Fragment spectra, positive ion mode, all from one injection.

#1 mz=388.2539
30-100%: m/z 89.059 [C4H9O2+ (piece *CCOCCO)] 133.086 [C6H13O3+ (piece *CCOCCOCCO)]
10-30%: m/z 177.112 [C8H17O4+ (piece *CCOCCOCCOCCO)]
0-10%: m/z 53.975 82.924 107.070 [C4H11O3+ (piece *OCCOCCO)] 206.988 257.220
What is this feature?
C16H34O9, seen as [M+NH4]+; assigned to Octaethylene glycol, OCCOCCOCCOCCOCCOCCOCCOCCO. Class: Organooxygen compounds. Observed at 5.1 min.
Structure candidates for C16H34O9 [M+NH4]+, most likely first: Octaethylene glycol, OCCOCCOCCOCCOCCOCCOCCOCCO 0.90 | something else 0.10

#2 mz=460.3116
30-100%: m/z 89.060 [C4H9O2+] 133.086 [C6H13O3+]
10-30%: m/z 177.112 [C8H17O4+]
0-10%: m/z 64.929 75.890 76.046 87.044 [C4H7O2+] 167.806 241.901 351.901 386.837 432.419 449.509
What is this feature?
C20H46NO10+; most likely C20H42O10 as [M+NH4]+. No structure assigned. Class: Organooxygen compounds. Observed at 5.6 min.
Structure candidates for C20H42O10 [M+NH4]+, most likely first: OCCOCCOCCOCCOCCCCOCCOCCOCCOCCO 0.48 | PEG-10EO, CCOCCOCCOCCOCCOCCOCCOCCOCCOCCO 0.08 | something else 0.44

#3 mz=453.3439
30-100%: m/z 209.164 [C12H21N2O+] 322.248 [C18H32N3O2+ (loss of C6H13NO2)] 435.332 [C24H43N4O3+ (loss of H2O)] 453.344 [precursor]
10-30%: m/z 114.091 [C6H12NO+] 226.192 228.159 [C12H22NO3+] 339.278 340.262 [C23H34NO+ (loss of CH11N3O3)]
0-10%: m/z 58.057 62.901 96.081 [C6H10N+] 104.899 105.870 107.089 127.117 141.962 147.173 208.180 [C12H22N3+] 210.068 217.749 241.825 270.814 324.990 341.247 372.794 379.368 448.060
What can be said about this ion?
The ion is C24H45N4O4+. Observed at 6.7 min.

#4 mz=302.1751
30-100%: m/z 135.080 [C9H11O+ (loss of C9H13NO2)]
10-30%: m/z 267.138 [C18H19O2+ (loss of H2O + NH3)] 302.175 [precursor]
0-10%: m/z 74.060 [C3H8NO+]
What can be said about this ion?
The ion is C18H24NO3+. Class: Benzene and substituted derivatives. Observed at 7.9 min.

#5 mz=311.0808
30-100%: m/z 156.011 [C6H6NO2S+ (piece *S(=O)(=O)c1ccc(N)cc1)] 156.077 [C6H10N3O2+ (piece *Nc1cc(OC)nc(OC)n1)] 245.103 [C12H13N4O2+ (loss of H2O2S)] 311.081 [precursor]
10-30%: m/z 108.044 [C6H6NO+] 218.023 [C6H8N3O4S+ (piece *S(=O)(=O)Nc1cc(OC)nc(OC)n1)]
0-10%: m/z 155.069
Which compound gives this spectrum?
Putatively Sulfadimethoxine (C12H14N4O4S, [M+H]+): COc1cc(NS(=O)(=O)c2ccc(N)cc2)nc(OC)n1. Observed at 8.7 min.

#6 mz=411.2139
30-100%: m/z 139.073 183.099 [C6H11N6O+] 411.214 [precursor]
10-30%: m/z 135.080 [C9H11O+] 165.088 [C6H9N6+] 267.138 277.140 [C12H17N6O2+ (loss of C9H10O)] 393.203 [C21H25N6O2+ (loss of H2O)]
0-10%: m/z 127.072 151.073 167.104 [C6H11N6+] 172.070 259.131 290.821
What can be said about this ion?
C21H27N6O3+; most likely C21H26N6O3 as [M+H]+. No structure assigned. Class: Benzene and substituted derivatives. Observed at 8.8 min.
Structure candidates for C21H26N6O3 [M+H]+, most likely first: CC(C)(c1ccc(O)cc1)c1ccc(OCC(O)CNc2nc(N)nc(N)n2)cc1 (in silico) 0.21 | something else 0.79

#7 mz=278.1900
30-100%: m/z 105.070 [C8H9+ (loss of C12H15N)] 233.133 [C18H17+ (loss of C2H7N)] 278.190 [precursor]
10-30%: m/z 91.054 [C7H7+ benzyl/tropylium] 117.070 [C9H9+ (loss of C11H15N)] 155.086 [C12H11+ (loss of C8H13N)] 191.086 [C15H11+ (loss of C5H13N)] 234.136
0-10%: m/z 84.081 [C5H10N+ (loss of C15H14)] 178.078 179.086 [C14H11+ (loss of C6H13N)] 205.101 [C16H13+ (piece *C=C1c2ccccc2CCc2ccccc21)] 218.109
Best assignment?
[M+H]+, C20H23N, CN(C)CCC=C1c2ccccc2CCc2ccccc21, Amitriptyline [level 2]. Class: Benzenoids / Dibenzocycloheptenes. Observed at 10.2 min.

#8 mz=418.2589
30-100%: m/z 135.080 [C9H11O+] 209.117 [C12H17O3+] 376.211 [C21H30NO5+ (loss of C3H6)]
10-30%: m/z 74.060 [C3H8NO+] 161.096 [C11H13O+] 173.096 [C12H13O+] 251.164 [C15H23O3+ (loss of C9H13NO2)]
0-10%: m/z 117.090 [C6H13O2+] 191.105 418.263 [precursor]
Annotation?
C24H36NO5+; most likely C24H35NO5 as [M+H]+. No structure assigned. Class: Benzene and substituted derivatives. Observed at 10.6 min.
Structure candidates for C24H35NO5 [M+H]+, most likely first: CC(C)OCC(O)COc1ccc(C(C)(C)c2ccc(OCC(O)CN)cc2)cc1 (in silico) 0.14 | something else 0.86

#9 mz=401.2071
30-100%: m/z 173.092 [C7H13N2O3+]
10-30%: m/z 129.066 [C5H9N2O2+] 135.081 [C9H11O+] 383.196 [C22H27N2O4+ (loss of H2O)]
0-10%: m/z 155.083 267.136 401.213
Which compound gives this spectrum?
C22H29N2O5+; most likely C22H28N2O5 as [M+H]+. No structure assigned. Class: Benzene and substituted derivatives. Observed at 10.9 min.

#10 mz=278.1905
30-100%: m/z 233.133 [C18H17+ (loss of C2H7N)] 278.191 [precursor]
10-30%: m/z 91.054 [C7H7+ (loss of C13H17N)] 105.070 [C8H9+ (loss of C12H15N)] 117.070 [C9H9+ (loss of C11H15N)] 191.086 [C15H11+ (loss of C5H13N)]
0-10%: m/z 84.081 [C5H10N+ (loss of C15H14)] 139.827 155.085 [C12H11+ (loss of C8H13N)] 179.085 [C14H11+ (loss of C6H13N)] 182.830 205.101 [C16H13+ (loss of C4H11N)] 218.109
Identity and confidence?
The ion is C20H24N+. Class: Dibenzocycloheptenes. Observed at 11.5 min.

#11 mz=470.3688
30-100%: m/z 59.049 [C3H7O+] 117.091 [C6H13O2+]
10-30%: m/z 115.075 [C6H11O2+] 175.133 [C9H19O3+]
0-10%: m/z 54.043 57.033 [C3H5O+] 99.080 [C6H11O+] 127.863 132.920 147.873 158.878 187.226 298.916 323.276
What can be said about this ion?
C23H52NO8+; most likely C23H48O8 as [M+NH4]+. No structure assigned. Class: Organooxygen compounds. Observed at 11.5 min.
Structure candidates for C23H48O8 [M+NH4]+, most likely first: CCOCC(C)OCC(C)OCC(C)OCC(C)OCC(C)OCC(C)OCC(C)O 0.19 | CCOC(C)COC(C)COC(C)COC(C)COC(C)COC(C)COC(C)CO 0.18 | something else 0.63

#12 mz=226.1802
30-100%: m/z 81.070 [C6H9+ (loss of C7H15NO2)] 83.085 [C6H11+ (loss of C7H13NO2)] 163.148 [C12H19+ (loss of CH5NO2)] 180.175 [C12H22N+ (loss of CH2O2)] 226.180 [precursor]
10-30%: m/z 69.070 [C5H9+ (loss of C8H15NO2)] 95.085 [C7H11+ (loss of C6H13NO2)] 97.101 [C7H13+ (loss of C6H11NO2)] 107.085 [C8H11+ (loss of C5H13NO2)] 111.081 [C7H11O+ (loss of C6H13NO)] 114.092 [C6H12NO+ (loss of C7H12O)] 121.101 [C9H13+ (loss of C4H11NO2)] 124.112 [C8H14N+ (loss of C5H10O2)] 138.128 [C9H16N+ (loss of C4H8O2)] 173.133 [C13H17+ (loss of 2 H2O + NH3)] 179.994 181.158 [C12H21O+ (loss of CH3NO)] 198.186 [C12H24NO+ (loss of CO)] 207.989 208.169 [C13H22NO+ (loss of H2O)]
0-10%: m/z 67.054 [C5H7+ (loss of C8H17NO2)] 93.070 [C7H9+ (loss of C6H15NO2)] 97.065 [C6H9O+ (loss of C7H15NO)] 100.076 [C5H10NO+ (loss of C8H14O)] 125.096 [C8H13O+ (loss of C5H11NO)] 128.107 [C7H14NO+ (loss of C6H10O)] 135.117 [C10H15+ (loss of C3H9NO2)] 141.000
What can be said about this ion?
The ion is C13H24NO2+. Observed at 11.8 min.
Structure candidates, most likely first: 13-amino-13-oxotridecanoic acid, NC(=O)CCCCCCCCCCCC(=O)O as [M+H-H2O]+ (in silico) 0.09 | azacyclotetradecane-2,14-dione, O=C1CCCCCCCCCCCC(=O)N1 as [M+H]+ 0.03 | 12-(methylamino)-12-oxododecanoic acid, CNC(=O)CCCCCCCCCCC(=O)O as [M+H-H2O]+ 0.03 | something else 0.85

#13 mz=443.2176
30-100%: m/z 116.070 [C5H10NO2+] 173.096 [C12H13O+] 234.112 [C13H16NO3+]
10-30%: m/z 161.096 [C11H13O+] 401.207 [C22H29N2O5+ (loss of C2H2O)]
0-10%: m/z 425.211
Identity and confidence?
The ion is C24H31N2O6+. Class: Benzene and substituted derivatives. Observed at 12.0 min.

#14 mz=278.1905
30-100%: m/z 233.133 [C18H17+ (loss of C2H7N)] 278.191 [precursor]
10-30%: m/z 91.054 [C7H7+ (loss of C13H17N)] 105.070 [C8H9+ (loss of C12H15N)] 117.070 [C9H9+ (loss of C11H15N)] 191.085 [C15H11+ (loss of C5H13N)]
0-10%: m/z 58.935 84.081 [C5H10N+ (loss of C15H14)] 84.983 87.000 98.947 129.070 [C10H9+ (loss of C10H15N)] 151.939 155.085 [C12H11+ (loss of C8H13N)] 158.932
Identity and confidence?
The ion is C20H24N+. Class: Dibenzocycloheptenes. Observed at 12.1 min.

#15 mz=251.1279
30-100%: m/z 149.060 [C9H9O2+ (loss of C5H10O2)] 205.122 [C13H17O2+ (loss of CH2O2)] 233.117 [C14H17O3+ (loss of H2O)]
10-30%: m/z 122.071 206.100 223.155 224.091
0-10%: m/z 68.920 77.887 167.069 [C9H11O3+ (loss of C5H8O)] 177.090 [C11H13O2+ (loss of C3H6O2)] 191.106 [C12H15O2+ (loss of C2H4O2)] 191.144 193.049 [C10H9O4+ (loss of C4H10)] 195.101 [C11H15O3+ (loss of C3H4O)] 203.853 224.109 251.128 [precursor]
Identity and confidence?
C14H19O4+; most likely C14H18O4 as [M+H]+. No structure assigned. Observed at 12.6 min.
Structure candidates for C14H18O4 [M+H]+, most likely first: 5-(4-ethoxyphenyl)-3-methyl-5-oxopentanoic acid, CCOc1ccc(C(=O)CC(C)CC(=O)O)cc1 0.22 | 6-(4-ethoxyphenyl)-6-oxohexanoic acid, CCOc1ccc(C(=O)CCCCC(=O)O)cc1 0.17 | something else 0.61

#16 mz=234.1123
30-100%: m/z 135.080 [C9H11O+ (loss of C4H5NO2)] 161.096 [C11H13O+ (loss of C2H3NO2)] 173.096 [C12H13O+ (loss of CH3NO2)] 234.112 [precursor]
10-30%: m/z 145.065 [C10H9O+ (loss of C3H7NO2)] 145.101 [C11H13+ (loss of C2H3NO3)] 147.080 [C10H11O+ (loss of C3H5NO2)] 155.085 [C12H11+ (loss of CH5NO3)]
0-10%: m/z 56.049 [C3H6N+ (loss of C10H10O3)] 74.023 [C2H4NO2+ (loss of C11H12O)] 100.039 [C4H6NO2+ (loss of C9H10O)] 107.049 [C7H7O+ (loss of C6H9NO2)] 117.070 [C9H9+ (loss of C4H7NO3)] 133.065 143.085 [C11H11+ (loss of C2H5NO3)]
Identity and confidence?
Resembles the [M+H]+ spectrum of Metaxalone (Cc1cc(C)cc(OCC2CNC(=O)O2)c1, m/z 222.1125); the precursor differs by +C. Likely C13H15NO3, observed as [M+H]+. The link is tentative. Observed at 13.1 min.

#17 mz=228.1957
30-100%: m/z 81.070 [C6H9+ (loss of C7H17NO2)] 83.085 [C6H11+ (loss of C7H15NO2)] 95.085 [C7H11+ (loss of C6H15NO2)] 109.101 [C8H13+ (loss of C5H13NO2)] 175.148 [C13H19+ (loss of 2 H2O + NH3)] 210.186 [C13H24NO+ (loss of H2O)]
10-30%: m/z 67.054 [C5H7+ (loss of C8H19NO2)] 97.101 [C7H13+ (loss of C6H13NO2)] 100.112 [C6H14N+ (loss of C7H12O2)] 101.115 119.086 [C9H11+ (loss of C4H15NO2)] 123.117 [C9H15+ (loss of C4H11NO2)] 133.101 [C10H13+ (loss of C3H13NO2)] 147.117 [C11H15+ (loss of C2H11NO2)] 151.148 [C11H19+ (loss of C2H7NO2)] 193.158 [C13H21O+ (loss of H2O + NH3)] 210.168
0-10%: m/z 51.034 69.070 [C5H9+ (loss of C8H17NO2)] 93.070 [C7H9+ (loss of C6H17NO2)] 111.080 [C7H11O+ (loss of C6H15NO)] 116.936 137.096 149.133 [C11H17+ (loss of C2H9NO2)] 150.858 165.164 [C12H21+ (loss of CH5NO2)] 224.068 228.197 [precursor]
Best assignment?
The ion is C13H26NO2+. Class: Fatty Acyls. Observed at 13.1 min.

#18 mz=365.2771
30-100%: m/z 126.052 [C4H9NNaO2+] 240.232 [C15H30NO+ (loss of C4H8NNaO2)] 262.214 [C15H29NNaO+ (loss of C4H9NO2)] 307.271 [C17H36N2NaO+ (loss of C2H2O2)]
10-30%: m/z 365.282
0-10%: m/z 102.119 216.120 231.095 261.786 264.177 265.216 [C17H29O2+ (loss of C2H9N2NaO)] 289.287 301.847 321.841 322.268 346.015
What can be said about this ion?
Lauramidopropyl betaine, CCCCCCCCCCCC(=O)NCCC[N+](C)(C)CC(=O)[O-] or a close isomer (C19H38N2O3, [M+Na]+). Class: Carboxylic acids and derivatives. Observed at 13.8 min.
Structure candidates for C19H38N2O3 [M+Na]+, most likely first: Lauramidopropyl betaine, CCCCCCCCCCCC(=O)NCCC[N+](C)(C)CC(=O)[O-] 0.92 | something else 0.08

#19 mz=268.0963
30-100%: m/z 268.096 [precursor]
10-30%: m/z 212.106 [C14H14NO+ (loss of C2O2)]
0-10%: m/z 60.886 61.976 65.937 72.996 77.076 83.054 85.949 240.102 [C15H14NO2+ (loss of CO)]
Best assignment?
The ion is C16H14NO3+. Observed at 14.1 min.
Structure candidates, most likely first: Coumarin 343, O=C(O)c1cc2cc3c4c(c2oc1=O)CCCN4CCC3 as [M+H-H2O]+ 0.30 | 1-(4-methoxyphenyl)-4-phenylazetidine-2,3-dione, COc1ccc(N2C(=O)C(=O)C2c2ccccc2)cc1 as [M+H]+ 0.04 | something else 0.66

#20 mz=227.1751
30-100%: m/z 100.112 [C6H14N+ (loss of C6H9NO2)] 209.165 [C12H21N2O+ (loss of H2O)] 227.175 [precursor]
0-10%: m/z 96.080 [C6H10N+ (loss of C6H13NO2)] 114.091 [C6H12NO+ (loss of C6H11NO)] 209.096
What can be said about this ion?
The ion is C12H23N2O2+. Observed at 14.2 min.

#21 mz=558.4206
30-100%: m/z 59.049 [C3H7O+] 117.091 [C6H13O2+]
10-30%: m/z 115.076 [C6H11O2+] 175.133 [C9H19O3+]
0-10%: m/z 57.033 [C3H5O+] 157.831 189.950 317.217 450.045 459.499 461.818
What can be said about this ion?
C27H56O10, seen as [M+NH4]+; assigned to PPG (9), CC(O)COC(C)COC(C)COC(C)COC(C)COC(C)COC(C)COC(C)COC(C)CO. Class: Organooxygen compounds. Observed at 14.3 min.
Structure candidates for C27H56O10 [M+NH4]+, most likely first: PPG (9), CC(O)COC(C)COC(C)COC(C)COC(C)COC(C)COC(C)COC(C)COC(C)CO 0.95 | something else 0.05

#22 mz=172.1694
30-100%: m/z 172.169 [precursor]
10-30%: m/z 88.075 [C4H10NO+ (loss of C6H12)]
0-10%: m/z 57.069 [C4H9+ (loss of C6H13NO)] 71.085 [C5H11+ (loss of C5H11NO)] 74.060 [C3H8NO+ (loss of C7H14)] 85.101 [C6H13+ (loss of C4H9NO)] 102.091 [C5H12NO+ (loss of C5H10)] 116.107 [C6H14NO+ (loss of C4H8)] 126.037 130.122 [C7H16NO+ (loss of C3H6)] 130.966 148.976
Best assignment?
C10H22NO+; most likely C10H21NO as [M+H]+. No structure assigned. Observed at 14.4 min.
Structure candidates for C10H21NO [M+H]+, most likely first: Decanamide, CCCCCCCCCC(N)=O 0.12 | N,N-Dimethyloctanamide, CCCCCCCC(=O)N(C)C 0.07 | something else 0.81

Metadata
MS platform: Q Exactive
Run type: blank
Data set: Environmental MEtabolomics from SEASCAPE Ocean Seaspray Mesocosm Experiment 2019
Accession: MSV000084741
